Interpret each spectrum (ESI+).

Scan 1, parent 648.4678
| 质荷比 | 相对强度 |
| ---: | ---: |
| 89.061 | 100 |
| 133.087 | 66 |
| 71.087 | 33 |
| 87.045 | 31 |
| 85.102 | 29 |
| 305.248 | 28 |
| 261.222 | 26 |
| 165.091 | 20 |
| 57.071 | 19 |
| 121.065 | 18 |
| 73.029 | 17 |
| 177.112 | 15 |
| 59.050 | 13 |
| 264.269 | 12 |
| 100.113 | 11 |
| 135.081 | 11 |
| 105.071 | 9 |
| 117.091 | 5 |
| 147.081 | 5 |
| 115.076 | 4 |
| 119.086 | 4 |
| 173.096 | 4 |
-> C34H66NO10+; most likely C34H62O10 as [M+NH4]+. No structure assigned. Eluted at 953 s.
Possible structures for C34H62O10 [M+NH4]+ (probability): CCCCCCCCCCc1ccc(OCCOCCOCCOCCOCCOCCOCCOCCOCCO)cc1 (in silico): 15% | CCCCCCCCCc1ccc(OCCOCCCOCCOCCOCCOCCOCCOCCOCCO)cc1 (in silico): 3% | other: 82%
Peaks: m/z 57.071 C4H9+ | m/z 59.050 C3H7O+ | m/z 71.087 C5H11+ | m/z 73.029 C3H5O2+ | m/z 85.102 C6H13+ | m/z 87.045 C4H7O2+ | m/z 105.071 C8H9+ | m/z 117.091 C6H13O2+ | m/z 121.065 C8H9O+ | m/z 135.081 C9H11O+ | m/z 147.081 C10H11O+ | m/z 165.091 C10H13O2+ | m/z 261.222 C18H29O+ | m/z 264.269 C18H34N+ | m/z 305.248 C20H33O2+

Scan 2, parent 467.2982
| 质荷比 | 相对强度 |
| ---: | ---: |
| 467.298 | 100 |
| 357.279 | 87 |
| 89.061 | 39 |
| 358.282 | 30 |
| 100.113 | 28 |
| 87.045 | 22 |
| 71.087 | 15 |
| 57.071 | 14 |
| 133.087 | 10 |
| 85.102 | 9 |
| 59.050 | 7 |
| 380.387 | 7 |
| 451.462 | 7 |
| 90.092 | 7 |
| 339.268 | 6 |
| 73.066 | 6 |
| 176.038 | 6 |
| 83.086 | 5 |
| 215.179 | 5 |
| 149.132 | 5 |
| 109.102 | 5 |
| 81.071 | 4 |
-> C24H44NaO7+; most likely C24H44O7 as [M+Na]+. No structure assigned. Another ion of the same compound would help confirm this. Eluted at 954 s.
Peaks: m/z 57.071 C4H9+ | m/z 59.050 C3H7O+ | m/z 71.087 C5H11+ | m/z 73.066 C4H9O+ | m/z 81.071 C6H9+ | m/z 83.086 C6H11+ | m/z 85.102 C6H13+ | m/z 87.045 C4H7O2+ | m/z 109.102 C8H13+ | m/z 149.132 C11H17+ | m/z 215.179 C16H23+ | m/z 357.279 C22H38NaO2+ | m/z 467.298 C24H44NaO7+ precursor

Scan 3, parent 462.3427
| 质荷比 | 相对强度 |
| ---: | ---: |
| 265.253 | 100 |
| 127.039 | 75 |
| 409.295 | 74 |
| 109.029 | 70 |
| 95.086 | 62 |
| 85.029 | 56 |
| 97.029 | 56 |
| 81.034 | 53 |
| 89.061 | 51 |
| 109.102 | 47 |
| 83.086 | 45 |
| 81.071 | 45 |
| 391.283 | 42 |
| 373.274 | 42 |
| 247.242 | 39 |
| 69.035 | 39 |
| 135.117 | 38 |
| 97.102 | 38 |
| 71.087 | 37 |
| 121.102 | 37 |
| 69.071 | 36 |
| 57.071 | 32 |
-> The ion is C24H48NO7+. Eluted at 954 s.
Peaks: m/z 57.071 C4H9+ | m/z 69.035 C4H5O+ | m/z 69.071 C5H9+ | m/z 71.087 C5H11+ | m/z 81.034 C5H5O+ | m/z 81.071 C6H9+ | m/z 83.086 C6H11+ | m/z 85.029 C4H5O2+ | m/z 95.086 C7H11+ | m/z 97.029 C5H5O2+ | m/z 97.102 C7H13+ | m/z 109.029 C6H5O2+ | m/z 109.102 C8H13+ | m/z 121.102 C9H13+ | m/z 127.039 C6H7O3+ | m/z 135.117 C10H15+ | m/z 247.242 C18H31+ | m/z 265.253 C18H33O+ | m/z 373.274 C24H37O3+ loss of H11NO4 | m/z 409.295 C24H41O5+ loss of 2 H2O + NH3

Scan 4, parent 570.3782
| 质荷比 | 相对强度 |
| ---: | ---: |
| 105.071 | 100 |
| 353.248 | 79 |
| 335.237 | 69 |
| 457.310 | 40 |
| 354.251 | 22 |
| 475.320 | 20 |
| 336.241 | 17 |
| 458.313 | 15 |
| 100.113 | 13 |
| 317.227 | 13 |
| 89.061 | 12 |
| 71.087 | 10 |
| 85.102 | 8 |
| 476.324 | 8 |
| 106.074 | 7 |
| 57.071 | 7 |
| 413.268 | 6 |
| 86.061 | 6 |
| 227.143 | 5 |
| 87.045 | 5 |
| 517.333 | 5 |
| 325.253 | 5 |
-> C34H52NO6+; most likely C34H48O6 as [M+NH4]+. No structure assigned. Class: Steroids and steroid derivatives. Eluted at 955 s.
Peaks: m/z 57.071 C4H9+ | m/z 71.087 C5H11+ | m/z 85.102 C6H13+ | m/z 87.045 C4H7O2+ | m/z 105.071 C8H9+ | m/z 227.143 C16H19O+ | m/z 317.227 C24H29+ | m/z 325.253 C23H33O+ | m/z 335.237 C24H31O+ | m/z 353.248 C24H33O2+ | m/z 457.310 C32H41O2+ | m/z 475.320 C32H43O3+ loss of C2H9NO3 | m/z 517.333 C34H45O4+ loss of 2 H2O + NH3

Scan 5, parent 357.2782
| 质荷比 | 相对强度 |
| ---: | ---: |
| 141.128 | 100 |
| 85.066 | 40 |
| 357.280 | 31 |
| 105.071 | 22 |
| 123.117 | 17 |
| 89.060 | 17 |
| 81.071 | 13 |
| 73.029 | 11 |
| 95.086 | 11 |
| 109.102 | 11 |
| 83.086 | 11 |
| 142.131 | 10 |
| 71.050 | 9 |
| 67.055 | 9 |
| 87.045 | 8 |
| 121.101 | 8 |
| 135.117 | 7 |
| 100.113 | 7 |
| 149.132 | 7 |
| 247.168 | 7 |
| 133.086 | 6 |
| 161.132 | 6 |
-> The ion is C24H37O2+. May be an in-source fragment of scan 2. Eluted at 956 s.
Peaks: m/z 67.055 C5H7+ | m/z 71.050 C4H7O+ | m/z 73.029 C3H5O2+ | m/z 81.071 C6H9+ | m/z 83.086 C6H11+ | m/z 85.066 C5H9O+ | m/z 87.045 C4H7O2+ | m/z 95.086 C7H11+ | m/z 105.071 C8H9+ | m/z 109.102 C8H13+ | m/z 121.101 C9H13+ | m/z 123.117 C9H15+ | m/z 135.117 C10H15+ | m/z 141.128 C9H17O+ | m/z 149.132 C11H17+ | m/z 161.132 C12H17+ | m/z 357.280 C24H37O2+ precursor

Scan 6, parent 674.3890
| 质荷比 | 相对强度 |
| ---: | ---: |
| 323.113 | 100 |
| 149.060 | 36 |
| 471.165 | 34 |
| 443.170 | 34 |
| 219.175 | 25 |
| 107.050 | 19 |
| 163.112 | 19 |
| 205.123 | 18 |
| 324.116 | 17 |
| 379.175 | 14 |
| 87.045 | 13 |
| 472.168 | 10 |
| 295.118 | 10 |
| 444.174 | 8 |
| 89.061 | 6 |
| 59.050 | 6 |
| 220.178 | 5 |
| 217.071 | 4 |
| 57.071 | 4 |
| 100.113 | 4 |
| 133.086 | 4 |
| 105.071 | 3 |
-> C37H56NO10+; most likely C37H52O10 as [M+NH4]+. No structure assigned. Class: Benzene and substituted derivatives. Eluted at 959 s.
Peaks: m/z 57.071 C4H9+ | m/z 59.050 C3H7O+ | m/z 87.045 C4H7O2+ | m/z 107.050 C7H7O+ | m/z 149.060 C9H9O2+ | m/z 163.112 C11H15O+ | m/z 205.123 C13H17O2+ | m/z 217.071 C9H13O6+ | m/z 219.175 C15H23O+ | m/z 295.118 C15H19O6+ | m/z 323.113 C16H19O7+ | m/z 379.175 C20H27O7+ | m/z 443.170 C24H27O8+

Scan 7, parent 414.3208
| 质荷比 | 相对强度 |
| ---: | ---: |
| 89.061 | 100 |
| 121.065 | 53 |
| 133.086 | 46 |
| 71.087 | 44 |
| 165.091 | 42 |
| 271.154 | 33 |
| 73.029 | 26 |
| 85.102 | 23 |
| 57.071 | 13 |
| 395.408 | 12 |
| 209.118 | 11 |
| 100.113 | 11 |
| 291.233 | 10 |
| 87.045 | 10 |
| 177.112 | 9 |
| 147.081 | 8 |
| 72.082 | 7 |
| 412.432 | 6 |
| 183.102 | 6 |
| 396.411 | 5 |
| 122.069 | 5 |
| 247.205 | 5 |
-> The ion is C23H44NO5+. Eluted at 960 s.
Peaks: m/z 57.071 C4H9+ | m/z 71.087 C5H11+ | m/z 73.029 C3H5O2+ | m/z 85.102 C6H13+ | m/z 87.045 C4H7O2+ | m/z 121.065 C8H9O+ | m/z 147.081 C10H11O+ | m/z 165.091 C10H13O2+ | m/z 183.102 C10H15O3+ | m/z 209.118 C12H17O3+ | m/z 271.154 C14H23O5+

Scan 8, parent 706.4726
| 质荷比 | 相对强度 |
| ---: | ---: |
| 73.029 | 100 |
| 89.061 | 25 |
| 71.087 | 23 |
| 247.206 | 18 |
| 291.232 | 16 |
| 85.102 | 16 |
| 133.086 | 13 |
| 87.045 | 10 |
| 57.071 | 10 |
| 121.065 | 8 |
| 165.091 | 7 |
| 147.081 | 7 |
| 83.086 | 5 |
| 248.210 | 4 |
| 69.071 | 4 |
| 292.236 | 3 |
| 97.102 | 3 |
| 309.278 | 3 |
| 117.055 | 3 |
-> C36H68NO12+; most likely C36H64O12 as [M+NH4]+. No structure assigned. Eluted at 972 s.
Possible structures for C36H64O12 [M+NH4]+ (probability): CCCCCCCCCc1ccc(OCCOCCOCCOCCOCCOCCOCCOCCOCCOCCOC=O)cc1 (in silico): 15% | CCCCCCCCCc1ccc(OCCOCCOCCOCCOCCOCCOCCOCCOCCOCC(=O)OC)cc1: 8% | CCCCCCCCCc1ccc(OCCOCCOCCOCCOCCOCCOCCOCCOCCOCCC(=O)O)cc1: 7% | other: 70%
Peaks: m/z 71.087 C5H11+ | m/z 73.029 C3H5O2+ | m/z 83.086 C6H11+ | m/z 85.102 C6H13+ | m/z 87.045 C4H7O2+ | m/z 89.061 C4H9O2+ | m/z 121.065 C8H9O+ | m/z 133.086 C6H13O3+ | m/z 147.081 C10H11O+ | m/z 165.091 C10H13O2+ | m/z 247.206 C17H27O+ | m/z 291.232 C19H31O2+

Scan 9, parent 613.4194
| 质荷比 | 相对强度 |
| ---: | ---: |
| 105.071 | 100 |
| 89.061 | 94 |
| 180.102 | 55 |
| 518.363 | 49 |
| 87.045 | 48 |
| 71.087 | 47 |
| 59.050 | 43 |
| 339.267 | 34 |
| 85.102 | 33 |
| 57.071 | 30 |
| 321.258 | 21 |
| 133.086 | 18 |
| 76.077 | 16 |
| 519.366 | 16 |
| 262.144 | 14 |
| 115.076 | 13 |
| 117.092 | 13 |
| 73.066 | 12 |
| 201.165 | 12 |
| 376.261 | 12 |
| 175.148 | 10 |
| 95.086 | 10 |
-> C36H57N2O6+; most likely C36H53NO6 as [M+NH4]+. No structure assigned. Class: Steroids and steroid derivatives. Eluted at 974 s.
Peaks: m/z 57.071 C4H9+ | m/z 59.050 C3H7O+ | m/z 71.087 C5H11+ | m/z 73.066 C4H9O+ | m/z 76.077 C3H10NO+ | m/z 85.102 C6H13+ | m/z 87.045 C4H7O2+ | m/z 95.086 C7H11+ | m/z 105.071 C8H9+ | m/z 115.076 C6H11O2+ | m/z 117.092 C6H13O2+ | m/z 175.148 C13H19+ | m/z 180.102 C10H14NO2+ | m/z 201.165 C15H21+ | m/z 262.144 C15H20NO3+ | m/z 321.258 C24H33+ | m/z 339.267 C19H35N2O3+ | m/z 376.261 C23H36O4+• | m/z 518.363 C34H48NO3+ loss of C2H9NO3

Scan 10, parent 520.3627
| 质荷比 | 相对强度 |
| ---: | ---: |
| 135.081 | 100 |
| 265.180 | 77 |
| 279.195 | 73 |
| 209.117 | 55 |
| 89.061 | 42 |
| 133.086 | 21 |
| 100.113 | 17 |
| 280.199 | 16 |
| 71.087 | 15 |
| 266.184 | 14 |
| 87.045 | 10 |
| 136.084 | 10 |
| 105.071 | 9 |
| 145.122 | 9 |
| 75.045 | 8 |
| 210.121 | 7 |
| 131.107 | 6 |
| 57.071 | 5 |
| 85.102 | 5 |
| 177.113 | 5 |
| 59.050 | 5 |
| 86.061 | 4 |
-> C30H50NO6+; most likely C30H46O6 as [M+NH4]+. No structure assigned. Eluted at 976 s.
Peaks: m/z 59.050 C3H7O+ | m/z 71.087 C5H11+ | m/z 75.045 C3H7O2+ | m/z 85.102 C6H13+ | m/z 87.045 C4H7O2+ | m/z 105.071 C8H9+ | m/z 131.107 C7H15O2+ | m/z 135.081 C9H11O+ | m/z 145.122 C8H17O2+ | m/z 209.117 C12H17O3+ | m/z 265.180 C16H25O3+ | m/z 279.195 C17H27O3+

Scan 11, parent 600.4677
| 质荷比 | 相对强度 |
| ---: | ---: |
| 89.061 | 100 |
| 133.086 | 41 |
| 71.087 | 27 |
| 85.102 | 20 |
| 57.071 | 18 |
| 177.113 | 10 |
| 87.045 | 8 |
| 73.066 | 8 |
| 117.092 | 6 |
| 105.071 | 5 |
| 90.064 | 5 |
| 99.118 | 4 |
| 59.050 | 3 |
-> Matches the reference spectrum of Polidocanol. Formula C30H62O10, ion [M+NH4]+, structure C(COCCOCCOCCOCCOCCOCCO)OCCOCCOCCCCCCCCCCCC. Chain, branch and double-bond positions are not determined. Eluted at 978 s.
Peaks: m/z 57.071 C4H9+ | m/z 71.087 C5H11+ | m/z 73.066 C4H9O+ | m/z 85.102 C6H13+ | m/z 87.045 C4H7O2+ | m/z 89.061 C4H9O2+ | m/z 99.118 C7H15+ | m/z 117.092 C6H13O2+ | m/z 133.086 C6H13O3+ | m/z 177.113 C8H17O4+

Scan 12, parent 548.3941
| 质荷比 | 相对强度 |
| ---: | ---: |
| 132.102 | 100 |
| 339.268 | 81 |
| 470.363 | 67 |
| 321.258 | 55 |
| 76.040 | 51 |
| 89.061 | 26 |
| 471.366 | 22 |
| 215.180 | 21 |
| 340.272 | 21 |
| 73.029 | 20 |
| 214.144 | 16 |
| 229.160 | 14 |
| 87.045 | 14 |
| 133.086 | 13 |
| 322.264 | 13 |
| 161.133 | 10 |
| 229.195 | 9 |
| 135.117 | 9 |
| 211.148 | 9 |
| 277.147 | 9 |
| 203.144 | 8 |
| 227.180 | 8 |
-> C32H54NO6+; most likely C32H53NO6 as [M+H]+. No structure assigned. Class: Steroids and steroid derivatives. Eluted at 978 s.
Peaks: m/z 73.029 C3H5O2+ | m/z 76.040 C2H6NO2+ | m/z 87.045 C4H7O2+ | m/z 132.102 C6H14NO2+ | m/z 135.117 C10H15+ | m/z 161.133 C12H17+ | m/z 203.144 C14H19O+ | m/z 211.148 C16H19+ | m/z 214.144 C11H20NO3+ | m/z 215.180 C16H23+ | m/z 227.180 C17H23+ | m/z 229.160 C16H21O+ | m/z 229.195 C17H25+ | m/z 339.268 C24H35O+ | m/z 470.363 C30H48NO3+ loss of C2H6O3

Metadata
Organism or sample type: Fusarium fujikuroi
MS platform: Q Exactive
Sample metadata: treatment: conditioned medium of R. solanacearum GMI1000 (ralsolamycin producer); material: culture extract; medium: low-nitrogen ICI medium (6 mM NH4NO3)
Dataset: Fusarium
Keywords: Co-Culture 10% ICI 100% ICI
